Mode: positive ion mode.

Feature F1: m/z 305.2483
strong (>30%): 305.2467 [precursor]
medium (5-30%): 105.0688 [C8H9+] 107.0867 [C8H11+] 109.1002 [C8H13+] 121.1015 [C9H13+] 131.0838 [C10H11+] 133.0990 135.1161 [C10H15+] 147.1185 [C11H15+] 149.0991 149.1299 157.1042 163.1097 [C11H15O+] 163.1495 [C12H19+] 173.1310 [C13H17+] 175.1482 [C13H19+] 177.1615 191.1443 [C13H19O+] 203.1834 213.1613 215.1788 [C16H23+ loss of C4H10O2] 221.1499 231.1755 [C16H23O+ loss of C4H10O] 241.1934 [C18H25+ loss of C2H8O2] 259.2028 [C18H27O+ loss of C2H6O] 263.1951 269.2203
weak (<5%): 91.0537 [C7H7+] 109.0711 117.0676 125.0975 [C8H13O+] 171.1121 173.1586 176.1176 217.1996 257.1913 [C18H25O+ loss of C2H8O]
Ion formula C20H33O2+; adduct and structure open. Eluted at 9.2 min.

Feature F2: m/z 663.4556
strong (>30%): 439.1978 [C26H32O4P+] 495.2652 [C30H40O4P+] 663.4509 [precursor]
medium (5-30%): 147.1126 157.0829 158.9661 161.0175 184.8876 226.9524 293.2806 [C20H37O+] 307.1148 [C23H15O+] 320.8790 327.0837 352.8816 362.9294 364.1795 374.8112 383.1395 [C22H24O4P+] 384.1549 429.0837 430.9113 440.2035 440.2707 441.2025 471.1332 496.2640 497.2663 510.5574 512.5311 551.3214 552.3321 607.3923 [C38H56O4P+ loss of C4H8] 608.3876 632.6373 640.9803 661.4515
Ion formula C42H64O4P+; adduct and structure open. Eluted at 12.1 min.
Structure candidates for C42H63O4P [M+H]+, most likely first: Tris(2,4-di-tert-butylphenyl)phosphate, CC(C)(C)c1ccc(OP(=O)(Oc2ccc(C(C)(C)C)cc2C(C)(C)C)Oc2ccc(C(C)(C)C)cc2C(C)(C)C)c(C(C)(C)C)c1: 0.26 | not listed: 0.74

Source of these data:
Organism or sample type: Cyanobacteria
Acquired on: maXis
Preparation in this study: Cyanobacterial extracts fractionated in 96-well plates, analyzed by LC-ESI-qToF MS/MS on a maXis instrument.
Sample metadata: method: LC-ESI-qToF MS/MS, maXis
Study: Cyanobacteria
MassIVE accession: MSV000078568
